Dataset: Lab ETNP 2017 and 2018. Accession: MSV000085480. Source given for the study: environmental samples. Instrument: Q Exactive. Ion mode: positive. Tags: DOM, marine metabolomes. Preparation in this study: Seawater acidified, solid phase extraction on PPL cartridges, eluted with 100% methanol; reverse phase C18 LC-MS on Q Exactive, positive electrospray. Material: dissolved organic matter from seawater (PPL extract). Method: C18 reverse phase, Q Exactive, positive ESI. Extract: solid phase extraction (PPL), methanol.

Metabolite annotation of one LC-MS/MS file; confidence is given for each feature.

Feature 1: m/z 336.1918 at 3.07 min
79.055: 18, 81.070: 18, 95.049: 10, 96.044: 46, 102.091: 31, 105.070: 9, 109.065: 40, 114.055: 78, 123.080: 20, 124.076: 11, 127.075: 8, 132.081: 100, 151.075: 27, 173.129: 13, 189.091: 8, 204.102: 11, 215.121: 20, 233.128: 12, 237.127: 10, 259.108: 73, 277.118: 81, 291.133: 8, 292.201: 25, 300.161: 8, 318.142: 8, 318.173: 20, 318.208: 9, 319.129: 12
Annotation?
Unassigned.

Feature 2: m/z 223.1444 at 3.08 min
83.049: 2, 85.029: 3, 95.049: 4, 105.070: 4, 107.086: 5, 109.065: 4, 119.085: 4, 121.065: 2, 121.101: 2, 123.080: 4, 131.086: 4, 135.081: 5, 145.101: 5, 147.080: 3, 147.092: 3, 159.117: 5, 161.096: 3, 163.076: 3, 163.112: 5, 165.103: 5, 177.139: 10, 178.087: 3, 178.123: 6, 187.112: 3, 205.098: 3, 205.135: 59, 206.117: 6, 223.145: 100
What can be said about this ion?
Composition C12H19N2O2+; not identified further.
Annotated peaks: 83.049 C5H7O+; 85.029 C4H5O2+; 95.049 C6H7O+; 105.070 C8H9+; 107.086 C8H11+; 109.065 C7H9O+; 119.085 C9H11+; 121.065 C8H9O+; 123.080 C8H11O+; 131.086 C10H11+ loss of C2H8N2O2; 135.081 C9H11O+ loss of C3H8N2O; 147.080 C10H11O+ loss of C2H8N2O; 147.092 C9H11N2+ loss of C3H8O2; 161.096 C11H13O+ loss of CH6N2O; 163.076 C10H11O2+ loss of C2H8N2; 163.112 C11H15O+ loss of CH4N2O; 165.103 C9H13N2O+ loss of C3H6O; 177.139 C11H17N2+ loss of CH2O2; 178.087 C10H12NO2+ loss of C2H7N; 178.123 C11H16NO+ loss of CH3NO; 205.135 C12H17N2O+ loss of H2O; 206.117 C12H16NO2+ loss of NH3; 223.145 precursor

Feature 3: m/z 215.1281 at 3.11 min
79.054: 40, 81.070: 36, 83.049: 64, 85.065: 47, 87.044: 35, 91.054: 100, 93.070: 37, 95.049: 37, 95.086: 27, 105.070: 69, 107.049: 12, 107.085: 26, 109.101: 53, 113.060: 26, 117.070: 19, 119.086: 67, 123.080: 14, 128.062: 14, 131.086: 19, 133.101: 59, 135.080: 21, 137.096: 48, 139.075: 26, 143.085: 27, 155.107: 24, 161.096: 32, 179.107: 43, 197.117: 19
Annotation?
Ion C11H19O4+, likely [M+H]+ of C11H18O4; structure open.
Annotated peaks: 79.054 C6H7+; 81.070 C6H9+; 83.049 C5H7O+; 85.065 C5H9O+; 87.044 C4H7O2+; 91.054 C7H7+; 93.070 C7H9+; 95.049 C6H7O+; 95.086 C7H11+; 105.070 C8H9+; 107.049 C7H7O+; 107.085 C8H11+; 109.101 C8H13+; 113.060 C6H9O2+; 117.070 C9H9+ loss of C2H10O4; 119.086 C9H11+ loss of C2H8O4; 123.080 C8H11O+ loss of C3H8O3; 128.062 C10H8+•; 131.086 C10H11+ loss of CH8O4; 135.080 C9H11O+ loss of C2H8O3; 137.096 C9H13O+ loss of C2H6O3; 139.075 C8H11O2+ loss of C3H8O2; 143.085 C11H11+ loss of H8O4; 155.107 C9H15O2+ loss of C2H4O2; 161.096 C11H13O+ loss of 3 H2O; 179.107 C11H15O2+ loss of 2 H2O; 197.117 C11H17O3+ loss of H2O

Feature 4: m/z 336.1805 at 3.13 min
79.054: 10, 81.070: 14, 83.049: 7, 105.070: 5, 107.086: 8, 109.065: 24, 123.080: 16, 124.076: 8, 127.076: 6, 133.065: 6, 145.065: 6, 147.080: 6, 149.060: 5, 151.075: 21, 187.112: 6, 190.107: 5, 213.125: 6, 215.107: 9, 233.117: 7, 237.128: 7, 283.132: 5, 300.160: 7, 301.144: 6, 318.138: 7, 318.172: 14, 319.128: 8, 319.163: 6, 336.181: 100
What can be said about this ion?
Tentative composition C18H26NO5+. Another ion of the same compound would help confirm this.
Annotated peaks: 79.054 C6H7+; 81.070 C6H9+; 83.049 C5H7O+; 105.070 C8H9+; 107.086 C8H11+; 109.065 C7H9O+; 123.080 C8H11O+; 124.076 C7H10NO+; 127.076 C7H11O2+; 133.065 C9H9O+; 145.065 C10H9O+; 147.080 C10H11O+; 149.060 C9H9O2+; 151.075 C9H11O2+; 187.112 C13H15O+; 190.107 C8H16NO4+; 215.107 C14H15O2+; 233.117 C14H17O3+; 237.128 C17H17O+ loss of CH9NO4; 283.132 C18H19O3+ loss of 2 H2O + NH3; 300.160 C18H22NO3+ loss of 2 H2O; 301.144 C18H21O4+ loss of H2O + NH3; 336.181 precursor

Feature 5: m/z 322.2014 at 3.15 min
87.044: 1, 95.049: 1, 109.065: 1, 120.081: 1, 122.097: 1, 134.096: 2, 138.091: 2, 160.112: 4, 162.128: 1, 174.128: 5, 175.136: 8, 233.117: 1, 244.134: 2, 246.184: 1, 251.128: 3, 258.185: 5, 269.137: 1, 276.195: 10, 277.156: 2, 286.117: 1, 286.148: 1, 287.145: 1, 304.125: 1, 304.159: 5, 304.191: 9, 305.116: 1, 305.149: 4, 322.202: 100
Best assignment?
Ion C18H28NO4+, likely [M+H]+ of C18H27NO4; structure open.
Possible structures for C18H27NO4 [M+H]+ (probability): Croomine, CC1CC(C2CCC3N2CCCCC32CC(C)C(=O)O2)OC1=O (0.15); none of these (0.85)
Annotated peaks: 87.044 C4H7O2+; 95.049 C6H7O+; 109.065 C7H9O+; 120.081 C8H10N+; 122.097 C8H12N+; 134.096 C9H12N+; 138.091 C8H12NO+; 160.112 C11H14N+; 162.128 C11H16N+; 174.128 C12H16N+; 175.136 C12H17N+•; 233.117 C14H17O3+ loss of C4H11NO; 244.134 C15H18NO2+ loss of C3H10O2; 246.184 C16H24NO+ loss of C2H4O3; 251.128 C14H19O4+ loss of C4H9N; 258.185 C17H24NO+ loss of CH2O2 + H2O; 276.195 C17H26NO2+ loss of CH2O2; 304.191 C18H26NO3+ loss of H2O; 322.202 precursor

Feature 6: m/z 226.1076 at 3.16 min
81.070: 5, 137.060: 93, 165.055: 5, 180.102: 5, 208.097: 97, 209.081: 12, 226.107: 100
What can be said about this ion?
Ion C11H16NO4+, likely [M+H]+ of C11H15NO4; structure open.
Annotated peaks: 81.070 C6H9+; 137.060 C8H9O2+ loss of C3H7NO2; 165.055 C9H9O3+ loss of C2H7NO; 180.102 C10H14NO2+ loss of CH2O2; 208.097 C11H14NO3+ loss of H2O; 209.081 C11H13O4+ loss of NH3; 226.107 precursor

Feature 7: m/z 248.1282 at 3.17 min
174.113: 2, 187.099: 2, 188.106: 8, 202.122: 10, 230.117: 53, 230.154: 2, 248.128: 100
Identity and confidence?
Composition C14H18NO3+; not identified further.
Annotated peaks: 188.106 C12H14NO+ loss of C2H4O2; 202.122 C13H16NO+ loss of CH2O2; 230.117 C14H16NO2+ loss of H2O; 248.128 precursor

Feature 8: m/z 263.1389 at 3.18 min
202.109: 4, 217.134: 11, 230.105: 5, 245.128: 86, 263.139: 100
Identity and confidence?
Ion C14H19N2O3+, likely [M+H]+ of C14H18N2O3; structure open.
Annotated peaks: 217.134 C13H17N2O+ loss of CH2O2; 245.128 C14H17N2O2+ loss of H2O; 263.139 precursor

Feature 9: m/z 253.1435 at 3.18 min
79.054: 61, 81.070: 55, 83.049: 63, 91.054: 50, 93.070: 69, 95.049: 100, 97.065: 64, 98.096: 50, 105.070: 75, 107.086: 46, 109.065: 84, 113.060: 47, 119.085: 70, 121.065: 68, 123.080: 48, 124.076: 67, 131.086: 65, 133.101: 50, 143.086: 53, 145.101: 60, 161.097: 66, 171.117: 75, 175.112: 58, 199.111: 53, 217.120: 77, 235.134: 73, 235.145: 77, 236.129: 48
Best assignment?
Composition C14H21O4+; not identified further.
Annotated peaks: 79.054 C6H7+; 81.070 C6H9+; 83.049 C5H7O+; 91.054 C7H7+; 93.070 C7H9+; 95.049 C6H7O+; 97.065 C6H9O+; 105.070 C8H9+; 107.086 C8H11+; 109.065 C7H9O+; 113.060 C6H9O2+; 119.085 C9H11+; 121.065 C8H9O+; 123.080 C8H11O+; 131.086 C10H11+; 143.086 C11H11+; 161.097 C11H13O+ loss of C3H8O3; 171.117 C13H15+ loss of CH6O4; 175.112 C12H15O+ loss of C2H6O3; 199.111 C14H15O+ loss of 3 H2O; 235.134 C14H19O3+ loss of H2O

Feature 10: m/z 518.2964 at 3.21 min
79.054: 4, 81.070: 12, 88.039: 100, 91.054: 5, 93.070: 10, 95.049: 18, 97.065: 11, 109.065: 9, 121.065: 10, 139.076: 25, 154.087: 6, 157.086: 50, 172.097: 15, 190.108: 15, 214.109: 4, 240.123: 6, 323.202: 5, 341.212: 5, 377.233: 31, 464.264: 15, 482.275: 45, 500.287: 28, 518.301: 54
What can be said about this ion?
Unassigned.

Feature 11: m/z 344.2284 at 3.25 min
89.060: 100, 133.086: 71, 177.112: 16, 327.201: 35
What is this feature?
[M+NH4]+ of C14H30O8: heptaethylene glycol, OCCOCCOCCOCCOCCOCCOCCO. Class: Organooxygen compounds.
Possible structures for C14H30O8 [M+NH4]+ (probability): heptaethylene glycol, OCCOCCOCCOCCOCCOCCOCCO (0.96); none of these (0.04)
Annotated peaks: 89.060 C4H9O2+ (*CCOCCO); 177.112 C8H17O4+ (*CCOCCOCCOCCO); 327.201 C14H31O8+ loss of NH3

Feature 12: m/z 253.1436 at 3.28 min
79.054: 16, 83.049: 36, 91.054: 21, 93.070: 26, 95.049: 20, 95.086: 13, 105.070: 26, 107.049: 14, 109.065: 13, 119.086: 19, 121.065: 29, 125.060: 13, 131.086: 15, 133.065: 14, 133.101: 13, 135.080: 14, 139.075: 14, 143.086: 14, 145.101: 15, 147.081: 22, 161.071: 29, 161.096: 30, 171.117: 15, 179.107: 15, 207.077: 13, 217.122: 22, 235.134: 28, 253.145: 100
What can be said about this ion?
No annotation.

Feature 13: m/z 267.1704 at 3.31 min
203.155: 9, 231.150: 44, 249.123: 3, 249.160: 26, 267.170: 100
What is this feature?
Composition C14H23N2O3+; not identified further.
Annotated peaks: 203.155 C13H19N2+ loss of CH2O2 + H2O; 231.150 C14H19N2O+ loss of 2 H2O; 249.160 C14H21N2O2+ loss of H2O; 267.170 precursor

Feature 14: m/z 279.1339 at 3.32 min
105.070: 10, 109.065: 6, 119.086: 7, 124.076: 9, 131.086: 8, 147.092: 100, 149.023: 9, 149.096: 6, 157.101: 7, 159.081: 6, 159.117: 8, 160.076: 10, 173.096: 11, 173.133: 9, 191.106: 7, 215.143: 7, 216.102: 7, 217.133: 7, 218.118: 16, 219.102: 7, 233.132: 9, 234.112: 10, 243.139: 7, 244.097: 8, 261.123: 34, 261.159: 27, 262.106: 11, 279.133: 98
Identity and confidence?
Tentative composition C14H19N2O4+. Class: Nucleoside and nucleotide analogues.
Possible structures for C14H18N2O4 [M+H]+ (probability): alpha-ribazole, Cc1cc2ncn(C3OC(CO)C(O)C3O)c2cc1C (0.46); none of these (0.54)
Annotated peaks: 105.070 C8H9+; 109.065 C7H9O+; 119.086 C9H11+; 124.076 C7H10NO+; 131.086 C10H11+; 147.092 C9H11N2+; 149.023 C8H5O3+; 157.101 C12H13+; 159.081 C11H11O+; 160.076 C10H10NO+; 173.096 C12H13O+; 173.133 C13H17+; 191.106 C12H15O2+ loss of C2H4N2O2; 216.102 C13H14NO2+ loss of CH5NO2; 217.133 C13H17N2O+ loss of CH2O3; 218.118 C13H16NO2+ loss of CH3NO2; 219.102 C13H15O3+ loss of CH4N2O; 234.112 C13H16NO3+ loss of CH3NO; 244.097 C14H14NO3+ loss of H2O + NH3; 261.123 C14H17N2O3+ loss of H2O; 279.133 precursor

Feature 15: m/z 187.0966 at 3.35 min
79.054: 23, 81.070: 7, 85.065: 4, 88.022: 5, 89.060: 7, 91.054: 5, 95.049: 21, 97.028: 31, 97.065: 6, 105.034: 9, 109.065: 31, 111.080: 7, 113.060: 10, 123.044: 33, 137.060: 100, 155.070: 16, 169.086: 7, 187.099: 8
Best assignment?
Composition C9H15O4+; not identified further.
Annotated peaks: 79.054 C6H7+; 81.070 C6H9+; 85.065 C5H9O+; 89.060 C4H9O2+ loss of C5H6O2; 91.054 C7H7+ loss of C2H8O4; 95.049 C6H7O+ loss of C3H8O3; 97.028 C5H5O2+ loss of C4H10O2; 97.065 C6H9O+ loss of C3H6O3; 105.034 C7H5O+ loss of C2H10O3; 109.065 C7H9O+ loss of C2H6O3; 111.080 C7H11O+ loss of C2H4O3; 113.060 C6H9O2+ loss of C3H6O2; 123.044 C7H7O2+ loss of C2H8O2; 137.060 C8H9O2+ loss of CH6O2; 155.070 C8H11O3+ loss of CH4O; 169.086 C9H13O3+ loss of H2O

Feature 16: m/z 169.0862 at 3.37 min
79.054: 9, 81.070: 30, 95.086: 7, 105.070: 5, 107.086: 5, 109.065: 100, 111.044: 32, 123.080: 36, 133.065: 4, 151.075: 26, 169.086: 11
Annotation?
Composition C9H13O3+; not identified further.
Annotated peaks: 79.054 C6H7+ loss of C3H6O3; 81.070 C6H9+ loss of C3H4O3; 95.086 C7H11+ loss of C2H2O3; 105.070 C8H9+ loss of CH2O2 + H2O; 107.086 C8H11+ loss of CH2O3; 109.065 C7H9O+ loss of C2H4O2; 111.044 C6H7O2+ loss of C3H6O; 123.080 C8H11O+ loss of CH2O2; 133.065 C9H9O+ loss of 2 H2O; 151.075 C9H11O2+ loss of H2O; 169.086 precursor

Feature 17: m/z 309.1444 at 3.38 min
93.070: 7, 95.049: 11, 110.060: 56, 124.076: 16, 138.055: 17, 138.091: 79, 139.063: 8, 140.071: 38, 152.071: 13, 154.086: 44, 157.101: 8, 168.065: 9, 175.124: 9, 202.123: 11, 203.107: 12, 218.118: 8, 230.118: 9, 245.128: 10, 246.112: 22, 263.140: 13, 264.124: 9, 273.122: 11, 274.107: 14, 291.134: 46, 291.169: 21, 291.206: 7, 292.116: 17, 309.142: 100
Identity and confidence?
No confident match or formula.

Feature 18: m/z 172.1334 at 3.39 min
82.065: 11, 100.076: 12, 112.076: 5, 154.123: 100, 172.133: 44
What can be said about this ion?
Ion C9H18NO2+, likely [M+H]+ of C9H17NO2; structure open.
Annotated peaks: 82.065 C5H8N+ loss of C4H10O2; 100.076 C5H10NO+ loss of C4H8O; 112.076 C6H10NO+ loss of C3H8O; 154.123 C9H16NO+ loss of H2O; 172.133 precursor

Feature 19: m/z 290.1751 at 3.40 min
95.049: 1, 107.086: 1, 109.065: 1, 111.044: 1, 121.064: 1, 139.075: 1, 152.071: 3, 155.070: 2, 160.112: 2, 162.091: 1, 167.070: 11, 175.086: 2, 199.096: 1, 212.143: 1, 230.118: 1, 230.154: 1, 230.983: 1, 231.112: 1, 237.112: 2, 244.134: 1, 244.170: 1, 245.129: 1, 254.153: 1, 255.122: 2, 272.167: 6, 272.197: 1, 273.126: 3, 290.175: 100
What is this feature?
Composition C17H24NO3+; not identified further.
Annotated peaks: 95.049 C6H7O+; 107.086 C8H11+; 109.065 C7H9O+; 111.044 C6H7O2+; 121.064 C8H9O+; 139.075 C8H11O2+; 152.071 C8H10NO2+; 155.070 C8H11O3+; 160.112 C11H14N+; 162.091 C10H12NO+; 167.070 C9H11O3+; 212.143 C15H18N+ loss of C2H6O3; 230.118 C14H16NO2+ loss of C3H8O; 230.154 C15H20NO+ loss of C2H4O2; 244.134 C15H18NO2+ loss of C2H6O; 244.170 C16H22NO+ loss of CH2O2; 254.153 C17H20NO+ loss of 2 H2O; 290.175 precursor

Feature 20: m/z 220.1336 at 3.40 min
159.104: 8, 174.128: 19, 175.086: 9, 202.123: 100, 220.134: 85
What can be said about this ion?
Ion C13H18NO2+, likely [M+H]+ of C13H17NO2; structure open.
Annotated peaks: 174.128 C12H16N+ loss of CH2O2; 202.123 C13H16NO+ loss of H2O; 220.134 precursor

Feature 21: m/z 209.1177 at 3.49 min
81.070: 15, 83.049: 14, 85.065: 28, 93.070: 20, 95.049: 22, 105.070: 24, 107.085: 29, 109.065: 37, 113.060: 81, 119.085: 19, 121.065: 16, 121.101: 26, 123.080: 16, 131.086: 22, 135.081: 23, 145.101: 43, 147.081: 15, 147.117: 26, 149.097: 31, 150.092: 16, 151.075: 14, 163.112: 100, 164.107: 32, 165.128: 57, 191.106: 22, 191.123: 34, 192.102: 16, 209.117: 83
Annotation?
Composition C12H17O3+; not identified further.
Annotated peaks: 81.070 C6H9+; 83.049 C5H7O+; 85.065 C5H9O+; 93.070 C7H9+; 95.049 C6H7O+; 105.070 C8H9+; 107.085 C8H11+; 109.065 C7H9O+; 113.060 C6H9O2+ loss of C6H8O; 119.085 C9H11+ loss of C3H6O3; 121.065 C8H9O+ loss of C4H8O2; 123.080 C8H11O+ loss of C4H6O2; 131.086 C10H11+ loss of C2H6O3; 135.081 C9H11O+ loss of C3H6O2; 147.081 C10H11O+ loss of C2H6O2; 147.117 C11H15+ loss of CH2O3; 149.097 C10H13O+ loss of C2H4O2; 151.075 C9H11O2+ loss of C3H6O; 163.112 C11H15O+ loss of CH2O2; 165.128 C11H17O+ loss of CO2; 191.106 C12H15O2+ loss of H2O; 209.117 precursor

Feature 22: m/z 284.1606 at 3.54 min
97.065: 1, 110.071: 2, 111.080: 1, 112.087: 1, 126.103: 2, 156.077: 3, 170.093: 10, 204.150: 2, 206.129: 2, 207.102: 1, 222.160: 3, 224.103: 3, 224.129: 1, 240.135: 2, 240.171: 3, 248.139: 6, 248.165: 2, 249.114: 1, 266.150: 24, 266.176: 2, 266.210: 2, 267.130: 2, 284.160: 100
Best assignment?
Tentative composition C13H22N3O4+.
Annotated peaks: 97.065 C6H9O+; 110.071 C5H8N3+; 111.080 C7H11O+; 112.087 C5H10N3+; 126.103 C6H12N3+; 156.077 C6H10N3O2+; 170.093 C7H12N3O2+; 204.150 C12H18N3+ loss of CH4O4; 206.129 C11H16N3O+ loss of C2H6O3; 207.102 C12H15O3+ loss of CH7N3O; 222.160 C12H20N3O+ loss of CH2O3; 224.103 C10H14N3O3+ loss of C3H8O; 224.129 C12H18NO3+ loss of CH4N2O; 240.171 C12H22N3O2+ loss of CO2; 248.139 C13H18N3O2+ loss of 2 H2O; 266.150 C13H20N3O3+ loss of H2O; 284.160 precursor
